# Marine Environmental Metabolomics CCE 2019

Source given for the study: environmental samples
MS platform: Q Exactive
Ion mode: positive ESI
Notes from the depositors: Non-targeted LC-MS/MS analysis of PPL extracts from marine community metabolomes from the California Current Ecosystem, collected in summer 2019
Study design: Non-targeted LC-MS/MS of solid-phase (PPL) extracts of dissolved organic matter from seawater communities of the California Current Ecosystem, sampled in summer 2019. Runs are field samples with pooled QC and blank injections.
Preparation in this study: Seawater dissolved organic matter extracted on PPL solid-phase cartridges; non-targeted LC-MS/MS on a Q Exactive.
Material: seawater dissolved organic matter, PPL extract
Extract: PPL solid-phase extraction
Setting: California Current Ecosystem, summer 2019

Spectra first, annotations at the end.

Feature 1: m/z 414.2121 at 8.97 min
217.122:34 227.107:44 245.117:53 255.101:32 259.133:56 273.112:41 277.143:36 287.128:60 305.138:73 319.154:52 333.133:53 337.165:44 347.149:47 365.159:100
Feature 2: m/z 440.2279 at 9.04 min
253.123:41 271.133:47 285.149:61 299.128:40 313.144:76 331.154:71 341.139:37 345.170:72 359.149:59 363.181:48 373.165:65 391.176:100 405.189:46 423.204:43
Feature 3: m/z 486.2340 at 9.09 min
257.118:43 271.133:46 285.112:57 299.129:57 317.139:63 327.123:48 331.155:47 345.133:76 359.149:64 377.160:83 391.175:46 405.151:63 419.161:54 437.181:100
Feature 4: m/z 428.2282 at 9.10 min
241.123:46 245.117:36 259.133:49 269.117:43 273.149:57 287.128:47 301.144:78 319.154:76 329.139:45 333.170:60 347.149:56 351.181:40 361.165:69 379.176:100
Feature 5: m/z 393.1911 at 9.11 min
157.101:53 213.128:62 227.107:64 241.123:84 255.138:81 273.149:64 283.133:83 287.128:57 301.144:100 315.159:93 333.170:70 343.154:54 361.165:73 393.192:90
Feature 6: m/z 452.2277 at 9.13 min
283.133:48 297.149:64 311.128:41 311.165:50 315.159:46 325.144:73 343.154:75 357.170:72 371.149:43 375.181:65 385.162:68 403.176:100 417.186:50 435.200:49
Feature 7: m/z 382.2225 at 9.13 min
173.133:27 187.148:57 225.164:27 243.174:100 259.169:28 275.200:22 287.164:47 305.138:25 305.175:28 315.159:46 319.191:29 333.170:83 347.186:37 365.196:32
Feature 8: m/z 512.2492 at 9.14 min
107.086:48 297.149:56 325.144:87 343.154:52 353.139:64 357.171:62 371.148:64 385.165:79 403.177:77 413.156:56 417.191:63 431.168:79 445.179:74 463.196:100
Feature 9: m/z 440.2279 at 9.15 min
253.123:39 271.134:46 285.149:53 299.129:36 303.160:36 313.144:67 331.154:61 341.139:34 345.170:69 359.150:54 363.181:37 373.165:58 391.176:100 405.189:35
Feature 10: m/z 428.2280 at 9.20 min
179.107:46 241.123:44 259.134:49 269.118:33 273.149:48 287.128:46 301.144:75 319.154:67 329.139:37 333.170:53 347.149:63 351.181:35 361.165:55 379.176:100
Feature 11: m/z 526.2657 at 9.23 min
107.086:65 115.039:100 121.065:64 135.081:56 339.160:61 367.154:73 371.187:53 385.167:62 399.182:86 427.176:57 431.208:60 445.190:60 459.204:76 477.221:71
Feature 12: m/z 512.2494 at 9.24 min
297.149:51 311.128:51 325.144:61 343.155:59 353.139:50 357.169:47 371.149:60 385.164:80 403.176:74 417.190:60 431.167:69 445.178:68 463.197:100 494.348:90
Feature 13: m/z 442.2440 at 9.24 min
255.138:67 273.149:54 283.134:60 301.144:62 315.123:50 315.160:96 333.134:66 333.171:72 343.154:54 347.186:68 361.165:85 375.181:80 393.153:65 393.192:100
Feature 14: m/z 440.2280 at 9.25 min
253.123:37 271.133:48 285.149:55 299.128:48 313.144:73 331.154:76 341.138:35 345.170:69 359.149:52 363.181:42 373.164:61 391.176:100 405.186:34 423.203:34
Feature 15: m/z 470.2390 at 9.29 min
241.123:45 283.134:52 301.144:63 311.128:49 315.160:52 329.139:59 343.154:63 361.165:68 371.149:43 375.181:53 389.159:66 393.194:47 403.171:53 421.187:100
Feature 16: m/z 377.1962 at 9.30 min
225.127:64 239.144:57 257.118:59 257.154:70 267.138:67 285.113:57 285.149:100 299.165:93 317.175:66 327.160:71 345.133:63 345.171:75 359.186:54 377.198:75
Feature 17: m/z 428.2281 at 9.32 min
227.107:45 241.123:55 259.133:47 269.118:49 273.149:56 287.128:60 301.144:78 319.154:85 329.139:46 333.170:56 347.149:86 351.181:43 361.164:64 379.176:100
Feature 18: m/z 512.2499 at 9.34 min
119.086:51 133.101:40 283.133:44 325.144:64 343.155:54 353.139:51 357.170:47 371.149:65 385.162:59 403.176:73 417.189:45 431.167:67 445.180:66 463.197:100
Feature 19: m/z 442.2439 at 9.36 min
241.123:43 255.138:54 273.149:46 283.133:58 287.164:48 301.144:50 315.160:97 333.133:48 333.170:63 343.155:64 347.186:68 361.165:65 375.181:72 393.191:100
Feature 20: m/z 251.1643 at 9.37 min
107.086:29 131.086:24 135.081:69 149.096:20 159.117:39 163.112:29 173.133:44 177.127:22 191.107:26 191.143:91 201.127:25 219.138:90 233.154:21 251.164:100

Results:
1 (414.2121): C20H32NO8+; most likely C20H28O8 as [M+NH4]+. No structure assigned.
Annotated peaks: 217.122: C14H17O2+; 227.107: C15H15O2+; 277.143: C16H21O4+; 287.128: C17H19O4+; 305.138: C17H21O5+; 319.154: C18H23O5+ (loss of C2H9NO3); 333.133: C18H21O6+ (loss of C2H11NO2); 337.165: C18H25O6+ (loss of C2H7NO2); 365.159: C19H25O7+ (loss of CH7NO)
2 (440.2279): C22H34NO8+; most likely C22H30O8 as [M+NH4]+. No structure assigned. Estimated probability 0.99.
Annotated peaks: 313.144: C19H21O4+; 331.154: C19H23O5+; 341.139: C20H21O5+ (loss of C2H13NO3); 345.170: C20H25O5+ (loss of C2H9NO3); 359.149: C20H23O6+ (loss of C2H11NO2); 363.181: C20H27O6+ (loss of C2H7NO2); 373.165: C21H25O6+ (loss of CH9NO2); 391.176: C21H27O7+ (loss of CH7NO); 423.204: C22H31O8+ (loss of NH3)
3 (486.2340): C23H36NO10+; most likely C23H32O10 as [M+NH4]+. No structure assigned.
Annotated peaks: 257.118: C16H17O3+; 359.149: C20H23O6+; 377.160: C20H25O7+; 437.181: C22H29O9+ (loss of CH7NO)
4 (428.2282): C21H34NO8+; most likely C21H30O8 as [M+NH4]+. No structure assigned. Estimated probability 0.99.
Annotated peaks: 301.144: C18H21O4+; 319.154: C18H23O5+; 329.139: C19H21O5+ (loss of C2H13NO3); 333.170: C19H25O5+ (loss of C2H9NO3); 347.149: C19H23O6+ (loss of C2H11NO2); 351.181: C19H27O6+ (loss of C2H7NO2); 361.165: C20H25O6+ (loss of CH9NO2); 379.176: C20H27O7+ (loss of CH7NO)
5 (393.1911): The ion is C21H29O7+. Estimated probability 1.00.
Annotated peaks: 157.101: C12H13+; 213.128: C15H17O+; 227.107: C15H15O2+; 241.123: C16H17O2+; 255.138: C17H19O2+; 273.149: C17H21O3+; 283.133: C18H19O3+; 287.128: C17H19O4+; 301.144: C18H21O4+ (loss of C3H8O3); 315.159: C19H23O4+ (loss of C2H6O3); 333.170: C19H25O5+ (loss of C2H4O2); 343.154: C20H23O5+ (loss of CH6O2); 361.165: C20H25O6+ (loss of CH4O); 393.192: C21H29O7+ (precursor)
6 (452.2277): The ion is C23H34NO8+. Likely class: Prenol lipids. Estimated probability 0.99.
Annotated peaks: 311.165: C20H23O3+; 315.159: C19H23O4+; 325.144: C20H21O4+; 343.154: C20H23O5+; 357.170: C21H25O5+ (loss of C2H9NO3); 371.149: C21H23O6+ (loss of C2H11NO2); 375.181: C21H27O6+ (loss of C2H7NO2); 403.176: C22H27O7+ (loss of CH7NO)
7 (382.2225): C20H32NO6+; most likely C20H28O6 as [M+NH4]+. No structure assigned.
Annotated peaks: 173.133: C13H17+; 187.148: C14H19+; 225.164: C17H21+; 243.174: C17H23O+; 259.169: C17H23O2+; 287.164: C18H23O3+ (loss of C2H9NO3); 305.138: C17H21O5+ (loss of C3H11NO); 305.175: C18H25O4+ (loss of C2H7NO2); 315.159: C19H23O4+ (loss of CH9NO2); 319.191: C19H27O4+ (loss of CH5NO2); 333.170: C19H25O5+ (loss of CH7NO); 347.186: C20H27O5+ (loss of H2O + NH3); 365.196: C20H29O6+ (loss of NH3)
8 (512.2492): C25H38NO10+; most likely C25H34O10 as [M+NH4]+. No structure assigned. Estimated probability 0.97.
Annotated peaks: 107.086: C8H11+; 385.165: C22H25O6+; 403.177: C22H27O7+; 417.191: C23H29O7+ (loss of C2H9NO3); 463.196: C24H31O9+ (loss of CH7NO)
9 (440.2279): C22H34NO8+; most likely C22H30O8 as [M+NH4]+. No structure assigned. Estimated probability 0.99.
Annotated peaks: 303.160: C18H23O4+; 313.144: C19H21O4+; 331.154: C19H23O5+; 341.139: C20H21O5+ (loss of C2H13NO3); 345.170: C20H25O5+ (loss of C2H9NO3); 359.150: C20H23O6+ (loss of C2H11NO2); 363.181: C20H27O6+ (loss of C2H7NO2); 373.165: C21H25O6+ (loss of CH9NO2); 391.176: C21H27O7+ (loss of CH7NO)
10 (428.2280): C21H34NO8+; most likely C21H30O8 as [M+NH4]+. No structure assigned. Estimated probability 0.98.
Annotated peaks: 179.107: C11H15O2+; 301.144: C18H21O4+; 319.154: C18H23O5+; 329.139: C19H21O5+ (loss of C2H13NO3); 333.170: C19H25O5+ (loss of C2H9NO3); 347.149: C19H23O6+ (loss of C2H11NO2); 351.181: C19H27O6+ (loss of C2H7NO2); 361.165: C20H25O6+ (loss of CH9NO2); 379.176: C20H27O7+ (loss of CH7NO)
11 (526.2657): C26H40NO10+; most likely C26H36O10 as [M+NH4]+. No structure assigned. Estimated probability 0.95.
Annotated peaks: 107.086: C8H11+; 115.039: C5H7O3+; 121.065: C8H9O+; 135.081: C9H11O+; 399.182: C23H27O6+; 427.176: C24H27O7+ (loss of C2H13NO3); 431.208: C24H31O7+ (loss of C2H9NO3); 459.204: C25H31O8+ (loss of CH9NO2)
12 (512.2494): The ion is C25H38NO10+.
Annotated peaks: 403.176: C22H27O7+; 463.197: C24H31O9+ (loss of CH7NO)
13 (442.2440): C22H36NO8+; most likely C22H32O8 as [M+NH4]+. No structure assigned. Estimated probability 0.98.
Annotated peaks: 315.160: C19H23O4+; 333.171: C19H25O5+; 343.154: C20H23O5+ (loss of C2H13NO3); 347.186: C20H27O5+ (loss of C2H9NO3); 361.165: C20H25O6+ (loss of C2H11NO2); 375.181: C21H27O6+ (loss of CH9NO2); 393.192: C21H29O7+ (loss of CH7NO)
14 (440.2280): C22H34NO8+; most likely C22H30O8 as [M+NH4]+. No structure assigned. Estimated probability 0.99.
Annotated peaks: 313.144: C19H21O4+; 331.154: C19H23O5+; 341.138: C20H21O5+ (loss of C2H13NO3); 345.170: C20H25O5+ (loss of C2H9NO3); 359.149: C20H23O6+ (loss of C2H11NO2); 363.181: C20H27O6+ (loss of C2H7NO2); 373.164: C21H25O6+ (loss of CH9NO2); 391.176: C21H27O7+ (loss of CH7NO); 423.203: C22H31O8+ (loss of NH3)
15 (470.2390): C23H36NO9+; most likely C23H32O9 as [M+NH4]+. No structure assigned.
Annotated peaks: 241.123: C16H17O2+; 343.154: C20H23O5+; 361.165: C20H25O6+; 375.181: C21H27O6+ (loss of C2H9NO3); 389.159: C21H25O7+ (loss of C2H11NO2); 421.187: C22H29O8+ (loss of CH7NO)
16 (377.1962): The ion is C21H29O6+.
Annotated peaks: 225.127: C16H17O+; 239.144: C17H19O+; 257.118: C16H17O3+; 257.154: C17H21O2+; 267.138: C18H19O2+; 285.149: C18H21O3+ (loss of C3H8O3); 299.165: C19H23O3+ (loss of C2H6O3); 317.175: C19H25O4+ (loss of C2H4O2); 327.160: C20H23O4+ (loss of CH6O2); 345.171: C20H25O5+ (loss of CH4O); 359.186: C21H27O5+ (loss of H2O); 377.198: C21H29O6+ (precursor)
17 (428.2281): C21H34NO8+; most likely C21H30O8 as [M+NH4]+. No structure assigned. Estimated probability 0.96.
Annotated peaks: 227.107: C15H15O2+; 301.144: C18H21O4+; 319.154: C18H23O5+; 329.139: C19H21O5+ (loss of C2H13NO3); 333.170: C19H25O5+ (loss of C2H9NO3); 347.149: C19H23O6+ (loss of C2H11NO2); 351.181: C19H27O6+ (loss of C2H7NO2); 379.176: C20H27O7+ (loss of CH7NO)
18 (512.2499): The ion is C25H38NO10+. Estimated probability 0.97.
Annotated peaks: 119.086: C9H11+; 133.101: C10H13+; 403.176: C22H27O7+; 463.197: C24H31O9+ (loss of CH7NO)
19 (442.2439): C22H36NO8+; most likely C22H32O8 as [M+NH4]+. No structure assigned. Estimated probability 0.96.
Annotated peaks: 241.123: C16H17O2+; 315.160: C19H23O4+; 333.170: C19H25O5+; 343.155: C20H23O5+ (loss of C2H13NO3); 347.186: C20H27O5+ (loss of C2H9NO3); 361.165: C20H25O6+ (loss of C2H11NO2); 375.181: C21H27O6+ (loss of CH9NO2); 393.191: C21H29O7+ (loss of CH7NO)
20 (251.1643): C15H23O3+; most likely C15H22O3 as [M+H]+. No structure assigned. Estimated probability 0.97.
Annotated peaks: 107.086: C8H11+; 131.086: C10H11+; 135.081: C9H11O+; 149.096: C10H13O+; 159.117: C12H15+ (loss of C3H8O3); 163.112: C11H15O+ (loss of C4H8O2); 173.133: C13H17+ (loss of C2H6O3); 177.127: C12H17O+ (loss of C3H6O2); 191.107: C12H15O2+ (loss of C3H8O); 191.143: C13H19O+ (loss of C2H4O2); 201.127: C14H17O+ (loss of CH6O2); 219.138: C14H19O2+ (loss of CH4O); 233.154: C15H21O2+ (loss of H2O); 251.164: C15H23O3+ (precursor)
